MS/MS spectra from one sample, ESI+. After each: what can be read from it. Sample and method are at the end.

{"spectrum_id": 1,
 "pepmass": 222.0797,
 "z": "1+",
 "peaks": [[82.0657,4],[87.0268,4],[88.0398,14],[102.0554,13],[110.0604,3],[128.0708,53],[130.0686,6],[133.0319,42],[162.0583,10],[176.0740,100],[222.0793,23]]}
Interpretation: Ion formula C8H16NO4S+; adduct and structure open. Likely class: Carboxylic acids and derivatives. (p = 1.00). RT = 22 s.
Fragment ions: 222.0793: C8H16NO4S+ precursor; 176.0740: C7H14NO2S+ (loss of CH2O2); 162.0583: C6H12NO2S+ (loss of C2H4O2); 133.0319: C5H9O2S+ (loss of C3H7NO2); 130.0686: C6H12NS+ (loss of C2H4O4); 128.0708: C6H10NO2+ (loss of C2H6O2S); 102.0554: C4H8NO2+; 88.0398: C3H6NO2+

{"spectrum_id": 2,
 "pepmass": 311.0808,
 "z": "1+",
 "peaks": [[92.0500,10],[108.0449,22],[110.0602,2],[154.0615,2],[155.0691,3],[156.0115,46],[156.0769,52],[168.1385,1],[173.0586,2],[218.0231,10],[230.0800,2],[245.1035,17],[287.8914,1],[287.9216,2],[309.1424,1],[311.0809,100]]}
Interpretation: Neutral formula C12H14N4O4S ([M+H]+); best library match Sulfadimethoxine, SMILES COc1cc(NS(=O)(=O)c2ccc(N)cc2)nc(OC)n1. Class: Benzenoids / Benzene and substituted derivatives. RT = 195 s.
Fragment ions: 311.0809: C12H15N4O4S+ precursor; 245.1035: C12H13N4O2+ (loss of H2O2S); 218.0231: C6H8N3O4S+ from *S(=O)(=O)Nc1cc(OC)nc(OC)n1; 156.0769: C6H10N3O2+ from *Nc1cc(OC)nc(OC)n1; 156.0115: C6H6NO2S+ from *S(=O)(=O)c1ccc(N)cc1; 154.0615: C6H8N3O2+ from *Nc1cc(OC)nc(OC)n1; 110.0602: C6H8NO+; 108.0449: C6H6NO+; 92.0500: C6H6N+ from *c1ccc(N)cc1

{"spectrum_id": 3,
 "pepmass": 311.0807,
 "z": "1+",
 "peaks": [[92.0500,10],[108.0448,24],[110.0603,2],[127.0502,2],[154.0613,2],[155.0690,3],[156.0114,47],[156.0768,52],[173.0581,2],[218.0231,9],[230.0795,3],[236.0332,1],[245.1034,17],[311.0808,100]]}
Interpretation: Sulfadimethoxine, C12H14N4O4S, [M+H]+, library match (level 2). SMILES COc1cc(NS(=O)(=O)c2ccc(N)cc2)nc(OC)n1. (Benzenoids > Benzene and substituted derivatives). RT = 201 s.
Fragment ions: 311.0808: C12H15N4O4S+ precursor; 245.1034: C12H13N4O2+ (loss of H2O2S); 218.0231: C6H8N3O4S+ from *S(=O)(=O)Nc1cc(OC)nc(OC)n1; 156.0768: C6H10N3O2+ from *Nc1cc(OC)nc(OC)n1; 156.0114: C6H6NO2S+ from *S(=O)(=O)c1ccc(N)cc1; 154.0613: C6H8N3O2+ from *Nc1cc(OC)nc(OC)n1; 127.0502: C5H7N2O2+; 110.0603: C6H8NO+; 108.0448: C6H6NO+; 92.0500: C6H6N+ from *c1ccc(N)cc1

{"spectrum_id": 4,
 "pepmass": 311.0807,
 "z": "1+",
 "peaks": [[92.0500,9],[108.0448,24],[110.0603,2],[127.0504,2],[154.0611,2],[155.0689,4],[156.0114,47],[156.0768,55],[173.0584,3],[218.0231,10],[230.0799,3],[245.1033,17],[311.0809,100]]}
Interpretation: Putatively Sulfadimethoxine (C12H14N4O4S, [M+H]+): COc1cc(NS(=O)(=O)c2ccc(N)cc2)nc(OC)n1 A positional isomer or stereoisomer could give the same spectrum. Belongs to Benzene and substituted derivatives. RT = 205 s.
Fragment ions: 311.0809: C12H15N4O4S+ precursor; 245.1033: C12H13N4O2+ (loss of H2O2S); 218.0231: C6H8N3O4S+ from *S(=O)(=O)Nc1cc(OC)nc(OC)n1; 156.0768: C6H10N3O2+ from *Nc1cc(OC)nc(OC)n1; 156.0114: C6H6NO2S+ from *S(=O)(=O)c1ccc(N)cc1; 154.0611: C6H8N3O2+ from *Nc1cc(OC)nc(OC)n1; 127.0504: C5H7N2O2+; 110.0603: C6H8NO+; 108.0448: C6H6NO+; 92.0500: C6H6N+ from *c1ccc(N)cc1

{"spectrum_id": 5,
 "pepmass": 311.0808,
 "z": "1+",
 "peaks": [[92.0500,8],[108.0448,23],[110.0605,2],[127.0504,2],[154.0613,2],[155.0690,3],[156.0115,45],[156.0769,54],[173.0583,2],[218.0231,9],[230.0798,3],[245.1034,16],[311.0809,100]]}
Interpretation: Level 2: Sulfadimethoxine | C12H14N4O4S | [M+H]+ | COc1cc(NS(=O)(=O)c2ccc(N)cc2)nc(OC)n1. Compound class: Benzene and substituted derivatives. RT = 211 s.
Fragment ions: 311.0809: C12H15N4O4S+ precursor; 245.1034: C12H13N4O2+ (loss of H2O2S); 218.0231: C6H8N3O4S+ from *S(=O)(=O)Nc1cc(OC)nc(OC)n1; 156.0769: C6H10N3O2+ from *Nc1cc(OC)nc(OC)n1; 156.0115: C6H6NO2S+ from *S(=O)(=O)c1ccc(N)cc1; 154.0613: C6H8N3O2+ from *Nc1cc(OC)nc(OC)n1; 127.0504: C5H7N2O2+; 110.0605: C6H8NO+; 108.0448: C6H6NO+; 92.0500: C6H6N+ from *c1ccc(N)cc1

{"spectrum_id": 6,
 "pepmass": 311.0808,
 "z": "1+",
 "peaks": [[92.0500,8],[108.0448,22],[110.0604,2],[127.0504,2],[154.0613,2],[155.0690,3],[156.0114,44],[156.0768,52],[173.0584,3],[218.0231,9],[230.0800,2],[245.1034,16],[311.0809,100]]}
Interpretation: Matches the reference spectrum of Sulfadimethoxine. Formula C12H14N4O4S, ion [M+H]+, structure COc1cc(NS(=O)(=O)c2ccc(N)cc2)nc(OC)n1. Compound class: Benzene and substituted derivatives. RT = 216 s.
Fragment ions: 311.0809: C12H15N4O4S+ precursor; 245.1034: C12H13N4O2+ (loss of H2O2S); 218.0231: C6H8N3O4S+ from *S(=O)(=O)Nc1cc(OC)nc(OC)n1; 156.0768: C6H10N3O2+ from *Nc1cc(OC)nc(OC)n1; 156.0114: C6H6NO2S+ from *S(=O)(=O)c1ccc(N)cc1; 154.0613: C6H8N3O2+ from *Nc1cc(OC)nc(OC)n1; 127.0504: C5H7N2O2+; 110.0604: C6H8NO+; 108.0448: C6H6NO+; 92.0500: C6H6N+ from *c1ccc(N)cc1

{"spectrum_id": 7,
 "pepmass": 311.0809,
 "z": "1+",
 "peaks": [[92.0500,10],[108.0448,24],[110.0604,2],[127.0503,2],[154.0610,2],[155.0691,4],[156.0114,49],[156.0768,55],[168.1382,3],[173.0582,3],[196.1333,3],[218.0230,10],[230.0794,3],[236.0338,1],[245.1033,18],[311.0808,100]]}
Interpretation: Neutral formula C12H14N4O4S ([M+H]+); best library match Sulfadimethoxine, SMILES COc1cc(NS(=O)(=O)c2ccc(N)cc2)nc(OC)n1. Belongs to Benzenoids > Benzene and substituted derivatives. RT = 221 s.
Fragment ions: 311.0808: C12H15N4O4S+ precursor; 245.1033: C12H13N4O2+ (loss of H2O2S); 218.0230: C6H8N3O4S+ from *S(=O)(=O)Nc1cc(OC)nc(OC)n1; 156.0768: C6H10N3O2+ from *Nc1cc(OC)nc(OC)n1; 156.0114: C6H6NO2S+ from *S(=O)(=O)c1ccc(N)cc1; 154.0610: C6H8N3O2+ from *Nc1cc(OC)nc(OC)n1; 127.0503: C5H7N2O2+; 110.0604: C6H8NO+; 108.0448: C6H6NO+; 92.0500: C6H6N+ from *c1ccc(N)cc1

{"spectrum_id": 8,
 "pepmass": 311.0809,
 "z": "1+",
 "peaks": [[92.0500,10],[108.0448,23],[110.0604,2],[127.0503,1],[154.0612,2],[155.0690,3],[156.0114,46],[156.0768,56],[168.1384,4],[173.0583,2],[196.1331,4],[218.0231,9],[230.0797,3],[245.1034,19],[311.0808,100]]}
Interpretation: Putatively Sulfadimethoxine (C12H14N4O4S, [M+H]+): COc1cc(NS(=O)(=O)c2ccc(N)cc2)nc(OC)n1 No standard was run, so an isomer is possible. Belongs to Benzene and substituted derivatives. RT = 226 s.
Fragment ions: 311.0808: C12H15N4O4S+ precursor; 245.1034: C12H13N4O2+ (loss of H2O2S); 218.0231: C6H8N3O4S+ from *S(=O)(=O)Nc1cc(OC)nc(OC)n1; 156.0768: C6H10N3O2+ from *Nc1cc(OC)nc(OC)n1; 156.0114: C6H6NO2S+ from *S(=O)(=O)c1ccc(N)cc1; 154.0612: C6H8N3O2+ from *Nc1cc(OC)nc(OC)n1; 127.0503: C5H7N2O2+; 110.0604: C6H8NO+; 108.0448: C6H6NO+; 92.0500: C6H6N+ from *c1ccc(N)cc1

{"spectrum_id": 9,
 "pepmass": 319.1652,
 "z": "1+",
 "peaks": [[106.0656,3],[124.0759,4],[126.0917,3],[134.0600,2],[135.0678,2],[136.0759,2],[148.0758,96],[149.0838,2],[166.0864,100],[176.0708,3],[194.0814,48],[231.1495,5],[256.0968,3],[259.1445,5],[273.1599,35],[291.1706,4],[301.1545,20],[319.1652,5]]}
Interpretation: C17H23N2O4+; most likely C17H22N2O4 as [M+H]+. No structure assigned. (p = 0.95). RT = 227 s.
Fragment ions: 319.1652: C17H23N2O4+ precursor; 301.1545: C17H21N2O3+ (loss of H2O); 291.1706: C16H23N2O3+ (loss of CO); 273.1599: C16H21N2O2+ (loss of CH2O2); 259.1445: C15H19N2O2+ (loss of C2H4O2); 231.1495: C14H19N2O+ (loss of C3H4O3); 194.0814: C10H12NO3+; 166.0864: C9H12NO2+; 148.0758: C9H10NO+

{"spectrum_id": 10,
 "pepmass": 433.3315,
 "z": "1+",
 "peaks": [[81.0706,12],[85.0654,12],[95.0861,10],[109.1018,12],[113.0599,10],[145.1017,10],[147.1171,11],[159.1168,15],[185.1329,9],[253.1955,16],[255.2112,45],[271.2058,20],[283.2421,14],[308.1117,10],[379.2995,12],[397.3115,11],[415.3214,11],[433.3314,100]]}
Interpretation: Ion formula C27H45O4+; adduct and structure open. (p = 1.00). RT = 231 s.
Fragment ions: 433.3314: C27H45O4+ precursor; 415.3214: C27H43O3+ (loss of H2O); 397.3115: C27H41O2+ (loss of 2 H2O); 379.2995: C27H39O+ (loss of 3 H2O); 283.2421: C21H31+; 271.2058: C19H27O+; 255.2112: C19H27+; 185.1329: C14H17+; 159.1168: C12H15+; 147.1171: C11H15+; 145.1017: C11H13+; 113.0599: C6H9O2+; 109.1018: C8H13+; 95.0861: C7H11+; 85.0654: C5H9O+; 81.0706: C6H9+

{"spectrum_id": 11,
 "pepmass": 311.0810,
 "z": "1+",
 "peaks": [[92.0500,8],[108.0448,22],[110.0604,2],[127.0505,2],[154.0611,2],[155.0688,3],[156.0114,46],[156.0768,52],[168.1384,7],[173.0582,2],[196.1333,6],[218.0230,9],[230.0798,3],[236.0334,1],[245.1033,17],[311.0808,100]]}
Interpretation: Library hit: Sulfadimethoxine; C12H14N4O4S; [M+H]+; COc1cc(NS(=O)(=O)c2ccc(N)cc2)nc(OC)n1. Class: Benzenoids > Benzene and substituted derivatives. RT = 231 s.
Fragment ions: 311.0808: C12H15N4O4S+ precursor; 245.1033: C12H13N4O2+ (loss of H2O2S); 218.0230: C6H8N3O4S+ from *S(=O)(=O)Nc1cc(OC)nc(OC)n1; 156.0768: C6H10N3O2+ from *Nc1cc(OC)nc(OC)n1; 156.0114: C6H6NO2S+ from *S(=O)(=O)c1ccc(N)cc1; 154.0611: C6H8N3O2+ from *Nc1cc(OC)nc(OC)n1; 127.0505: C5H7N2O2+; 110.0604: C6H8NO+; 108.0448: C6H6NO+; 92.0500: C6H6N+ from *c1ccc(N)cc1

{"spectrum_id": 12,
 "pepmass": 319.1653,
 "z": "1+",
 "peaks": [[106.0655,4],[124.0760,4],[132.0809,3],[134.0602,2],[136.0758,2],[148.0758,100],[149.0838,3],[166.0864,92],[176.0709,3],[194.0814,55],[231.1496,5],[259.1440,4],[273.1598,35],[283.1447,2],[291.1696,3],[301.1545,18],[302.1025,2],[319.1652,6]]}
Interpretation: C17H23N2O4+; most likely C17H22N2O4 as [M+H]+. No structure assigned. (p = 0.95). RT = 232 s.
Fragment ions: 319.1652: C17H23N2O4+ precursor; 301.1545: C17H21N2O3+ (loss of H2O); 273.1598: C16H21N2O2+ (loss of CH2O2); 231.1496: C14H19N2O+ (loss of C3H4O3); 194.0814: C10H12NO3+; 166.0864: C9H12NO2+; 148.0758: C9H10NO+; 124.0760: C7H10NO+

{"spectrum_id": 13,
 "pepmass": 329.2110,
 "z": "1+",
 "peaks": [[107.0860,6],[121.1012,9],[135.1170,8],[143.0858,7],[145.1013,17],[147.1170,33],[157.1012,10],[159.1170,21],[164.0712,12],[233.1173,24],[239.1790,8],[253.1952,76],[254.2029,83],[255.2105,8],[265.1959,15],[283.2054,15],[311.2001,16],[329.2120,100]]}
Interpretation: Ion formula C21H29O3+; adduct and structure open. Likely class: Steroids and steroid derivatives. (p = 1.00). RT = 236 s.
Fragment ions: 329.2120: C21H29O3+ precursor; 283.2054: C20H27O+ (loss of CH2O2); 265.1959: C20H25+ (loss of CH2O2 + H2O); 255.2105: C19H27+ (loss of C2H2O3); 254.2029: C19H26+•; 253.1952: C19H25+ (loss of C2H4O3); 239.1790: C18H23+ (loss of C3H6O3); 233.1173: C14H17O3+ (loss of C7H12); 159.1170: C12H15+; 157.1012: C12H13+; 147.1170: C11H15+; 145.1013: C11H13+; 143.0858: C11H11+; 135.1170: C10H15+; 121.1012: C9H13+; 107.0860: C8H11+

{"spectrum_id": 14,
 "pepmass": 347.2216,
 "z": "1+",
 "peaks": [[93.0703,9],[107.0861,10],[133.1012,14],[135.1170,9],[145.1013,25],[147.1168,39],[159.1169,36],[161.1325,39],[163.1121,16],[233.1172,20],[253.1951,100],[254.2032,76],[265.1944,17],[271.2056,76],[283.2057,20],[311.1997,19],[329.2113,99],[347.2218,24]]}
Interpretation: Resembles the [M+H-H2O]+ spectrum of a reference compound (CC1(C(=O)O)CCCC2(C)C1CCC13CC(CCC21)C1(CO)OC31, m/z 317.2111); the precursor differs by +CH2O. (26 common, 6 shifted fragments) Ion formula C21H31O4+. The link is tentative. RT = 236 s.
Fragment ions: 347.2218: C21H31O4+ precursor; 329.2113: C21H29O3+ (loss of H2O); 283.2057: C20H27O+ (loss of CH2O2 + H2O); 271.2056: C19H27O+ (loss of C2H4O3); 254.2032: C19H26+•; 253.1951: C19H25+ (loss of C2H6O4); 163.1121: C11H15O+; 159.1169: C12H15+; 147.1168: C11H15+; 145.1013: C11H13+; 135.1170: C10H15+; 133.1012: C10H13+; 107.0861: C8H11+; 93.0703: C7H9+

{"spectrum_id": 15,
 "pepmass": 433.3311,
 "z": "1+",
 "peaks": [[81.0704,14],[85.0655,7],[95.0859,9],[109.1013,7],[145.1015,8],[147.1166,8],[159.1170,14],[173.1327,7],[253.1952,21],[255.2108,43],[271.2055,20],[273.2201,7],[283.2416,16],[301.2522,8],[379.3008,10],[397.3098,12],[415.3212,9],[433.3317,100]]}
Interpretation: Ion formula C27H45O4+; adduct and structure open. (p = 1.00). RT = 236 s.
Fragment ions: 433.3317: C27H45O4+ precursor; 415.3212: C27H43O3+ (loss of H2O); 397.3098: C27H41O2+ (loss of 2 H2O); 379.3008: C27H39O+ (loss of 3 H2O); 271.2055: C19H27O+; 255.2108: C19H27+; 173.1327: C13H17+; 159.1170: C12H15+; 147.1166: C11H15+; 145.1015: C11H13+; 109.1013: C8H13+; 95.0859: C7H11+; 85.0655: C5H9O+; 81.0704: C6H9+

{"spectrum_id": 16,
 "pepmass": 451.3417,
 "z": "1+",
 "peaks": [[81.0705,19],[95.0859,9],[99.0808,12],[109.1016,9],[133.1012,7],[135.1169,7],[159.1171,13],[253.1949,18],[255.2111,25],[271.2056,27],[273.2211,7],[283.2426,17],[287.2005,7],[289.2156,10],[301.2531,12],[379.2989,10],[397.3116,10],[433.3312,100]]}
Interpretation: Ion formula C27H47O5+; adduct and structure open. (p = 0.97). RT = 236 s.
Fragment ions: 433.3312: C27H45O4+ (loss of H2O); 397.3116: C27H41O2+ (loss of 3 H2O); 301.2531: C21H33O+; 273.2211: C19H29O+; 159.1171: C12H15+; 135.1169: C10H15+; 133.1012: C10H13+; 109.1016: C8H13+; 99.0808: C6H11O+; 95.0859: C7H11+; 81.0705: C6H9+

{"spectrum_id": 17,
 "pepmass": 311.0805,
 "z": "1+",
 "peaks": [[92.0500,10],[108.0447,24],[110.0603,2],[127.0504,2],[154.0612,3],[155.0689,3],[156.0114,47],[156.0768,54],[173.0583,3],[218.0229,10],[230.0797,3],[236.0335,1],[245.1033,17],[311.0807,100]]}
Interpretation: Neutral formula C12H14N4O4S ([M+H]+); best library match Sulfadimethoxine, SMILES c1cc(N)ccc1S(=O)(=O)Nc1cc(OC)nc(OC)n1. Compound class: Benzenoids > Benzene and substituted derivatives. RT = 242 s.
Fragment ions: 311.0807: C12H15N4O4S+ precursor; 245.1033: C12H13N4O2+ (loss of H2O2S); 218.0229: C6H8N3O4S+ from *S(=O)(=O)Nc1cc(OC)nc(OC)n1; 156.0768: C6H10N3O2+ from *Nc1cc(OC)nc(OC)n1; 156.0114: C6H6NO2S+ from *S(=O)(=O)c1ccc(N)cc1; 154.0612: C6H8N3O2+ from *Nc1cc(OC)nc(OC)n1; 127.0504: C5H7N2O2+; 110.0603: C6H8NO+; 108.0447: C6H6NO+; 92.0500: C6H6N+ from *c1ccc(N)cc1

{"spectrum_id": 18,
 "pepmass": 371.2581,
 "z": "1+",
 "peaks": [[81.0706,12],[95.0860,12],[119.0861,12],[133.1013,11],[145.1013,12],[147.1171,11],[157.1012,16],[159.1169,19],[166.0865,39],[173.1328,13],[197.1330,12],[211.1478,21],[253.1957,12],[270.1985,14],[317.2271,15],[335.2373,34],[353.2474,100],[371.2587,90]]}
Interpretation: Ion formula C24H35O3+; adduct and structure open. Likely class: Steroids and steroid derivatives. (p = 1.00). RT = 246 s.
Fragment ions: 371.2587: C24H35O3+ precursor; 353.2474: C24H33O2+ (loss of H2O); 335.2373: C24H31O+ (loss of 2 H2O); 317.2271: C24H29+ (loss of 3 H2O); 270.1985: C19H26O+•; 253.1957: C19H25+; 211.1478: C16H19+; 197.1330: C15H17+; 173.1328: C13H17+; 159.1169: C12H15+; 157.1012: C12H13+; 147.1171: C11H15+; 145.1013: C11H13+; 133.1013: C10H13+; 119.0861: C9H11+; 95.0860: C7H11+; 81.0706: C6H9+

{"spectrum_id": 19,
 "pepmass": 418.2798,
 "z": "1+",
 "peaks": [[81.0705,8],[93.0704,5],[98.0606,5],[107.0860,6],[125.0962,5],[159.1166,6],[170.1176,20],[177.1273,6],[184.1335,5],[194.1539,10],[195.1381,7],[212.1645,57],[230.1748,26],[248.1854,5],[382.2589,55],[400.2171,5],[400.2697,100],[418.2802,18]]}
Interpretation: C21H40NO7+; most likely C21H39NO7 as [M+H]+. No structure assigned. (p = 0.95). RT = 247 s.
Fragment ions: 418.2802: C21H40NO7+ precursor; 400.2697: C21H38NO6+ (loss of H2O); 382.2589: C21H36NO5+ (loss of 2 H2O); 248.1854: C12H26NO4+; 230.1748: C12H24NO3+; 212.1645: C12H22NO2+; 195.1381: C12H19O2+; 194.1539: C12H20NO+; 184.1335: C10H18NO2+; 177.1273: C12H17O+; 170.1176: C9H16NO2+; 159.1166: C12H15+; 125.0962: C8H13O+; 107.0860: C8H11+; 98.0606: C5H8NO+; 93.0704: C7H9+; 81.0705: C6H9+

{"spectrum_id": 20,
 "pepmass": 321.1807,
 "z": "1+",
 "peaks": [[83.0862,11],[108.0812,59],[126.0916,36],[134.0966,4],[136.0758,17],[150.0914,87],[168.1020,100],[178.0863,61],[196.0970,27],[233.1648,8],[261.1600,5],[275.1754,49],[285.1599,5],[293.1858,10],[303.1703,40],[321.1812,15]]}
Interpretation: C17H25N2O4+; most likely C17H24N2O4 as [M+H]+. No structure assigned. (p = 0.92). RT = 247 s.
Fragment ions: 321.1812: C17H25N2O4+ precursor; 303.1703: C17H23N2O3+ (loss of H2O); 293.1858: C16H25N2O3+ (loss of CO); 285.1599: C17H21N2O2+ (loss of 2 H2O); 275.1754: C16H23N2O2+ (loss of CH2O2); 261.1600: C15H21N2O2+ (loss of C2H4O2); 233.1648: C14H21N2O+ (loss of C3H4O3); 196.0970: C10H14NO3+; 178.0863: C10H12NO2+; 168.1020: C9H14NO2+; 150.0914: C9H12NO+; 136.0758: C8H10NO+; 134.0966: C9H12N+; 126.0916: C7H12NO+; 108.0812: C7H10N+; 83.0862: C6H11+

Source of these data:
Organism: Mus musculus
MS platform: Q Exactive
Sample: extract: methanol-water (4:1); method: C18 reverse phase, ESI positive, Q Exactive, microflow; treatment: iron-deficient diet; material: feces; diet phase: returned to normal diet; health: healthy; time: day 75
Study: 09182020 Mouse diet study microflow
Keywords: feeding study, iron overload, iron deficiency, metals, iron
